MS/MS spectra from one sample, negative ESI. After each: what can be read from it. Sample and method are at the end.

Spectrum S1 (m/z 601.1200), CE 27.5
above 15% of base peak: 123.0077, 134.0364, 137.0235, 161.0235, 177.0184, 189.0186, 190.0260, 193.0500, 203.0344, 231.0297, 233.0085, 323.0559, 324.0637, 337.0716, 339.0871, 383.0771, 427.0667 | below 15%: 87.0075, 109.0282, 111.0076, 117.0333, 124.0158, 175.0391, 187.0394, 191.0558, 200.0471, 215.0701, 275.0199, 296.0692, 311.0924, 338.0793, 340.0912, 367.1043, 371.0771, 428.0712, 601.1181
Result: Ion C28H25O15-, likely [M-H]- of C28H26O15; structure open. Estimated probability 0.98.
Annotated peaks: 601.1181 = C28H25O15- (precursor); 427.0667 = C21H15O10-; 383.0771 = C20H15O8-; 371.0771 = C19H15O8-; 367.1043 = C17H19O9-; 339.0871 = C19H15O6-; 338.0793 = C19H14O6-•; 337.0716 = C19H13O6-; 324.0637 = C18H12O6-•; 323.0559 = C18H11O6-; 311.0924 = C18H15O5-; 275.0199 = C13H7O7-; 231.0297 = C12H7O5-; 203.0344 = C11H7O4-; 200.0471 = C12H8O3-•; 193.0500 = C10H9O4-; 191.0558 = C7H11O6-; 187.0394 = C11H7O3-; 177.0184 = C9H5O4-; 175.0391 = C10H7O3-; 161.0235 = C9H5O3-; 137.0235 = C7H5O3-; 134.0364 = C8H6O2-•; 124.0158 = C6H4O3-•

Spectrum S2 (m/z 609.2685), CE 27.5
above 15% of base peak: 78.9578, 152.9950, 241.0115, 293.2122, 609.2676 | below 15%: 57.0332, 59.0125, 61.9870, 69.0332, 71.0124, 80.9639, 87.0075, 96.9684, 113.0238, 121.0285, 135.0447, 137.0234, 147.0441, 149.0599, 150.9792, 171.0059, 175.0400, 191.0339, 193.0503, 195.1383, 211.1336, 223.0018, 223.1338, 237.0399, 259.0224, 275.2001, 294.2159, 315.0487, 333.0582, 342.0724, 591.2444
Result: Ion formula C27H46O13P-; adduct and structure open. Estimated probability 1.00.
Annotated peaks: 609.2676 = C27H46O13P- (precursor); 315.0487 = C9H16O10P-; 293.2122 = C18H29O3-; 241.0115 = C6H10O8P-; 223.1338 = C13H19O3-; 223.0018 = C6H8O7P-; 195.1383 = C12H19O2-; 152.9950 = C3H6O5P-; 121.0285 = C7H5O2-

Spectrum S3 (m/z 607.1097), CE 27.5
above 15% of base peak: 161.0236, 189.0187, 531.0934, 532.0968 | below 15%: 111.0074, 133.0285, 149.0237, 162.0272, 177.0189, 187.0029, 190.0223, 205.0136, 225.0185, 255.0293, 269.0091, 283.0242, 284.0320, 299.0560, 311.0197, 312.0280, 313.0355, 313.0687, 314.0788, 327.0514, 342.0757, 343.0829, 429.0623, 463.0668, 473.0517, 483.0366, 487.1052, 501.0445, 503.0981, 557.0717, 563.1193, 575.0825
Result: Ion C30H23O14-, likely [M-H]- of C30H24O14; structure open. Estimated probability 0.98.
Annotated peaks: 575.0825 = C29H19O13- loss of CH4O; 563.1193 = C29H23O12- loss of CO2; 531.0934 = C28H19O11- loss of C2H4O3; 503.0981 = C27H19O10-; 343.0829 = C18H15O7-; 161.0236 = C9H5O3-; 133.0285 = C8H5O2-

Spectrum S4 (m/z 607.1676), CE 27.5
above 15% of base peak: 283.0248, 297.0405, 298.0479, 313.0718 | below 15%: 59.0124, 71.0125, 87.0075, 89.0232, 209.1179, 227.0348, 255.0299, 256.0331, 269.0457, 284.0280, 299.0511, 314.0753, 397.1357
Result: Ion C28H31O15-, likely [M-H]- of C28H32O15; structure open. Estimated probability 1.00.
Annotated peaks: 313.0718 = C17H13O6-; 298.0479 = C16H10O6-•; 297.0405 = C16H9O6-; 269.0457 = C15H9O5-

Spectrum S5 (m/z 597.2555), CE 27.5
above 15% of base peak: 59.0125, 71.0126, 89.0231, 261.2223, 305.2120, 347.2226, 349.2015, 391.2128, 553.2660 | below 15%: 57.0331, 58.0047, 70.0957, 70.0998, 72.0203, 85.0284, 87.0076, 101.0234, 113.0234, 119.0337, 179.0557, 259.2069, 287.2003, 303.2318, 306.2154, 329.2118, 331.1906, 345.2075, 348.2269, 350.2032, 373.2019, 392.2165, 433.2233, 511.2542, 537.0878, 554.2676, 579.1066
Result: Ion C29H41O13-, likely [M-H]- of C29H42O13; structure open. Estimated probability 0.98.
Annotated peaks: 553.2660 = C28H41O11- loss of CO2; 511.2542 = C26H39O10- loss of C3H2O3; 433.2233 = C24H33O7-; 391.2128 = C22H31O6-; 373.2019 = C22H29O5-; 349.2015 = C20H29O5-; 347.2226 = C21H31O4-; 331.1906 = C20H27O4-; 329.2118 = C21H29O3-; 305.2120 = C19H29O3-; 303.2318 = C20H31O2-; 261.2223 = C18H29O-

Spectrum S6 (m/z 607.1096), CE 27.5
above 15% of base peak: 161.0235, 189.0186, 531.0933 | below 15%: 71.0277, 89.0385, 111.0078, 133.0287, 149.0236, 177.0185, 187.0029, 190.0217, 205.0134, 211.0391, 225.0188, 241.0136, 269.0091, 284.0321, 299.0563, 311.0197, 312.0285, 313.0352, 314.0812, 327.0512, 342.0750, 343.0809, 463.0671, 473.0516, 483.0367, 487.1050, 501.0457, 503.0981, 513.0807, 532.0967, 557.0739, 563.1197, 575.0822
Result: Ion C30H23O14-, likely [M-H]- of C30H24O14; structure open. Estimated probability 0.98.
Annotated peaks: 575.0822 = C29H19O13- loss of CH4O; 531.0933 = C28H19O11- loss of C2H4O3; 503.0981 = C27H19O10-; 161.0235 = C9H5O3-; 133.0287 = C8H5O2-

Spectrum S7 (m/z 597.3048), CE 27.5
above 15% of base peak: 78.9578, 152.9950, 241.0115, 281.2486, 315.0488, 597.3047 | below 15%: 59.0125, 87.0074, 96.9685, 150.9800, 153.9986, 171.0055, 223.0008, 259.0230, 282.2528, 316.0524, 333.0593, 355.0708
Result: LPI 18:1, C27H51O12P, [M-H]-; lysophosphatidylinositol by its class-specific fragments.
Annotated peaks: 597.3047 = C27H50O12P- (precursor); 315.0488 = C9H16O10P-; 281.2486 = C18H33O2-; 241.0115 = C6H10O8P-; 223.0008 = C6H8O7P-; 152.9950 = C3H6O5P-

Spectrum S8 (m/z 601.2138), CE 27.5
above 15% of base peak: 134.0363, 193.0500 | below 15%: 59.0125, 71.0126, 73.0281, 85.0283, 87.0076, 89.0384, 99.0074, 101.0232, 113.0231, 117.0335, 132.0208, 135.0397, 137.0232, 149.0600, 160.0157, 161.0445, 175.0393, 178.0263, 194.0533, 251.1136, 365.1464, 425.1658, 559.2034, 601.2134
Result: Ion C27H37O15-, likely [M-H]- of C27H38O15; structure open. Estimated probability 0.98.
Annotated peaks: 601.2134 = C27H37O15- (precursor); 193.0500 = C10H9O4-; 175.0393 = C10H7O3-; 149.0600 = C9H9O2-; 134.0363 = C8H6O2-•

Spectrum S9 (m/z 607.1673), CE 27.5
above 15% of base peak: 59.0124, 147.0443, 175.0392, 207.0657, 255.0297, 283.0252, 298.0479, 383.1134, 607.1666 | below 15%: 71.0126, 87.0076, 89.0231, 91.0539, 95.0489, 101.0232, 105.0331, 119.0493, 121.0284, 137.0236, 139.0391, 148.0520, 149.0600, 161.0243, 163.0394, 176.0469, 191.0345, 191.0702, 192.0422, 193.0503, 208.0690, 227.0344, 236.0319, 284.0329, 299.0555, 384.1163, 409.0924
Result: Ion C28H31O15-, likely [M-H]- of C28H32O15; structure open. Estimated probability 0.96.
Annotated peaks: 607.1666 = C28H31O15- (precursor); 409.0924 = C22H17O8-; 383.1134 = C21H19O7-; 299.0555 = C16H11O6-; 298.0479 = C16H10O6-•; 284.0329 = C15H8O6-•; 227.0344 = C13H7O4-; 207.0657 = C11H11O4-; 193.0503 = C10H9O4-; 192.0422 = C10H8O4-•; 191.0345 = C10H7O4-; 175.0392 = C10H7O3-; 163.0394 = C9H7O3-; 161.0243 = C9H5O3-; 149.0600 = C9H9O2-; 148.0520 = C9H8O2-•; 147.0443 = C9H7O2-; 139.0391 = C7H7O3-; 137.0236 = C7H5O3-; 119.0493 = C8H7O-

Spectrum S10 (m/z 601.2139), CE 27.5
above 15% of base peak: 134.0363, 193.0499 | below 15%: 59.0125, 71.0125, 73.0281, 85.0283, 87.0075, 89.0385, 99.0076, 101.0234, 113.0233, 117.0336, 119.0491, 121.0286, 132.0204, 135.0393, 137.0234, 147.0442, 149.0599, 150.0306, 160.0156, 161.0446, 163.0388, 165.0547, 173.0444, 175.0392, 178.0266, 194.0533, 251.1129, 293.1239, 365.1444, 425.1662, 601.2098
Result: Ion C27H37O15-, likely [M-H]- of C27H38O15; structure open. Estimated probability 0.98.
Annotated peaks: 601.2098 = C27H37O15- (precursor); 193.0499 = C10H9O4-; 175.0392 = C10H7O3-; 149.0599 = C9H9O2-; 134.0363 = C8H6O2-•; 117.0336 = C8H5O-

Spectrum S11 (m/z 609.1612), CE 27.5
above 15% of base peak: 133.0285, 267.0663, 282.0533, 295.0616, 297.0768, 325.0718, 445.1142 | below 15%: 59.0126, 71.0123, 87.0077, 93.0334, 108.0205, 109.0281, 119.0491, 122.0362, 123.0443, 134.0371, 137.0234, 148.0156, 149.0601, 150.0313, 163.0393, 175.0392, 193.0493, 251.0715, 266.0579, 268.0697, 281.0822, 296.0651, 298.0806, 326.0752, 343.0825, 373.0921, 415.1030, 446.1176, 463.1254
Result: Ion C31H29O13-, likely [M-H]- of C31H30O13; structure open. Estimated probability 0.97.
Annotated peaks: 463.1254 = C22H23O11-; 445.1142 = C22H21O10-; 415.1030 = C21H19O9-; 343.0825 = C18H15O7-; 325.0718 = C18H13O6-; 297.0768 = C17H13O5-; 295.0616 = C17H11O5-; 282.0533 = C16H10O5-•; 281.0822 = C17H13O4-; 267.0663 = C16H11O4-; 163.0393 = C9H7O3-; 137.0234 = C7H5O3-; 133.0285 = C8H5O2-; 123.0443 = C7H7O2-

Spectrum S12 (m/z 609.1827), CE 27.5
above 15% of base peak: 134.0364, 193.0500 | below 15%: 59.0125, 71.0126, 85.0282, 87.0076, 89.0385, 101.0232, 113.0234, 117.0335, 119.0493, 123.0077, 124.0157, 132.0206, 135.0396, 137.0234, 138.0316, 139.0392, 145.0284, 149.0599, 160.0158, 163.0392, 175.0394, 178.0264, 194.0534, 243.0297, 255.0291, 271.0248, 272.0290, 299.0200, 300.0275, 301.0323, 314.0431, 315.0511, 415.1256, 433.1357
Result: Ion C28H33O15-, likely [M-H]- of C28H34O15; structure open. Estimated probability 0.97.
Annotated peaks: 315.0511 = C16H11O7-; 300.0275 = C15H8O7-•; 193.0500 = C10H9O4-; 175.0394 = C10H7O3-; 149.0599 = C9H9O2-; 139.0392 = C7H7O3-; 134.0364 = C8H6O2-•

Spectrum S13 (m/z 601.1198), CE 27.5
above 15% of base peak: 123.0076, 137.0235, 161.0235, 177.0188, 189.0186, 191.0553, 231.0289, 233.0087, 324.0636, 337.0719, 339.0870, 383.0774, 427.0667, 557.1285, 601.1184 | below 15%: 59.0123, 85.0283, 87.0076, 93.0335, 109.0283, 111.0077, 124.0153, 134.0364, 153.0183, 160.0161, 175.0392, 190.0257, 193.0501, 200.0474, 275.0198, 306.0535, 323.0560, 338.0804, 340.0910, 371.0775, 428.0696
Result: Ion C28H25O15-, likely [M-H]- of C28H26O15; structure open. Estimated probability 0.98.
Annotated peaks: 601.1184 = C28H25O15- (precursor); 557.1285 = C27H25O13- loss of CO2; 427.0667 = C21H15O10-; 383.0774 = C20H15O8-; 371.0775 = C19H15O8-; 339.0870 = C19H15O6-; 338.0804 = C19H14O6-•; 337.0719 = C19H13O6-; 324.0636 = C18H12O6-•; 323.0560 = C18H11O6-; 275.0198 = C13H7O7-; 231.0289 = C12H7O5-; 200.0474 = C12H8O3-•; 193.0501 = C10H9O4-; 191.0553 = C7H11O6-; 177.0188 = C9H5O4-; 175.0392 = C10H7O3-; 161.0235 = C9H5O3-; 153.0183 = C7H5O4-; 137.0235 = C7H5O3-; 134.0364 = C8H6O2-•; 111.0077 = C5H3O3-

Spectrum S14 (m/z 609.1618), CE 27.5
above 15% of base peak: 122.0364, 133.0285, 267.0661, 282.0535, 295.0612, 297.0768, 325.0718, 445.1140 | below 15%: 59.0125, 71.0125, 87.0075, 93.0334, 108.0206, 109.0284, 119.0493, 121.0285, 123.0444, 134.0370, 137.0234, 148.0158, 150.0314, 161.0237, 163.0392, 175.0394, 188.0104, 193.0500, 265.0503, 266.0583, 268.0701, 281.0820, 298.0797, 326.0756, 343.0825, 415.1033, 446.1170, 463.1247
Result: Ion C31H29O13-, likely [M-H]- of C31H30O13; structure open. Estimated probability 0.97.
Annotated peaks: 463.1247 = C22H23O11-; 445.1140 = C22H21O10-; 415.1033 = C21H19O9-; 343.0825 = C18H15O7-; 325.0718 = C18H13O6-; 297.0768 = C17H13O5-; 295.0612 = C17H11O5-; 282.0535 = C16H10O5-•; 281.0820 = C17H13O4-; 267.0661 = C16H11O4-; 193.0500 = C10H9O4-; 163.0392 = C9H7O3-; 133.0285 = C8H5O2-; 123.0444 = C7H7O2-; 122.0364 = C7H6O2-•; 119.0493 = C8H7O-

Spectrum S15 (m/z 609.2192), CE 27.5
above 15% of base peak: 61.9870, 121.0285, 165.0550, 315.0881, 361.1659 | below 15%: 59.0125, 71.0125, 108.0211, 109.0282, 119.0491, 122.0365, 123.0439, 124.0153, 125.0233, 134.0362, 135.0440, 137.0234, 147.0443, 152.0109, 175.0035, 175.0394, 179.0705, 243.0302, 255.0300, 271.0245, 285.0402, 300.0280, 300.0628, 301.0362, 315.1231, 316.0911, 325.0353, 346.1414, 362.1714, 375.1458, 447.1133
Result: Ion formula C29H37O14-; adduct and structure open. Estimated probability 0.97.
Annotated peaks: 447.1133 = C18H23O13-; 361.1659 = C20H25O6-; 315.1231 = C18H19O5-; 315.0881 = C17H15O6-; 301.0362 = C15H9O7-; 285.0402 = C15H9O6-; 179.0705 = C10H11O3-; 165.0550 = C9H9O3-; 147.0443 = C9H7O2-; 137.0234 = C7H5O3-; 122.0365 = C7H6O2-•; 121.0285 = C7H5O2-

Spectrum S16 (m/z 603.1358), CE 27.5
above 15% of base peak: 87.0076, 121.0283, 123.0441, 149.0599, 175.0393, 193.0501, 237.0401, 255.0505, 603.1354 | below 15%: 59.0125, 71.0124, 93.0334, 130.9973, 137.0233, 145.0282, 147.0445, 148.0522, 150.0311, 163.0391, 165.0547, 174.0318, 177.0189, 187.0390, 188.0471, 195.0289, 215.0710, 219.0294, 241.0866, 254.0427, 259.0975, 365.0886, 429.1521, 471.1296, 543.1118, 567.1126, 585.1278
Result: Ion formula C28H27O15-; adduct and structure open. Estimated probability 0.97.
Annotated peaks: 603.1354 = C28H27O15- (precursor); 567.1126 = C28H23O13- loss of 2 H2O; 471.1296 = C24H23O10-; 365.0886 = C17H17O9-; 259.0975 = C15H15O4-; 255.0505 = C11H11O7-; 241.0866 = C15H13O3-; 237.0401 = C11H9O6-; 219.0294 = C11H7O5-; 215.0710 = C13H11O3-; 195.0289 = C9H7O5-; 193.0501 = C10H9O4-; 187.0390 = C11H7O3-; 177.0189 = C9H5O4-; 175.0393 = C10H7O3-; 165.0547 = C9H9O3-; 163.0391 = C9H7O3-; 149.0599 = C9H9O2-; 147.0445 = C9H7O2-; 123.0441 = C7H7O2-

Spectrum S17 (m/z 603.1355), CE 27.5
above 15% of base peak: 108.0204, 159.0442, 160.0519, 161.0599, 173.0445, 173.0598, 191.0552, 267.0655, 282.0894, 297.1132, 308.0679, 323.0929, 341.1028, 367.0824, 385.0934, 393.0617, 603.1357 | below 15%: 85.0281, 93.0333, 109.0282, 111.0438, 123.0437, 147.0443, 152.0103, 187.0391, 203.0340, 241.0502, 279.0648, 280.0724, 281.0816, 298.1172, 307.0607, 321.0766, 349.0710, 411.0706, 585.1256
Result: Ion C28H27O15-, likely [M-H]- of C28H28O15; structure open. Estimated probability 0.95.
Annotated peaks: 603.1357 = C28H27O15- (precursor); 585.1256 = C28H25O14- loss of H2O; 411.0706 = C21H15O9-; 393.0617 = C21H13O8-; 385.0934 = C20H17O8-; 367.0824 = C20H15O7-; 349.0710 = C20H13O6-; 341.1028 = C19H17O6-; 323.0929 = C19H15O5-; 321.0766 = C19H13O5-; 308.0679 = C18H12O5-•; 307.0607 = C18H11O5-; 297.1132 = C18H17O4-; 282.0894 = C17H14O4-•; 281.0816 = C17H13O4-; 267.0655 = C16H11O4-; 241.0502 = C14H9O4-; 203.0340 = C11H7O4-; 191.0552 = C7H11O6-; 187.0391 = C11H7O3-; 173.0598 = C11H9O2-; 173.0445 = C7H9O5-; 161.0599 = C10H9O2-; 159.0442 = C10H7O2-; 147.0443 = C9H7O2-

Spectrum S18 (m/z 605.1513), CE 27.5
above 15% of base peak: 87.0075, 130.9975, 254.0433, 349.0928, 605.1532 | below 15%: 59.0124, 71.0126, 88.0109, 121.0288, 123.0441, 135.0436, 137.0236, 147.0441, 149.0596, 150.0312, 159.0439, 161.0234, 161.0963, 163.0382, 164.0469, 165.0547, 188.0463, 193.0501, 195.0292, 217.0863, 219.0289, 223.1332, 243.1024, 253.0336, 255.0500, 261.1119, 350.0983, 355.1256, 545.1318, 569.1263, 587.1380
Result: Level 4: C31H20F2N8O4 | [M-H]-.
Annotated peaks: 605.1532 = C31H19F2N8O4- (precursor); 587.1380 = C31H17F2N8O3- loss of H2O
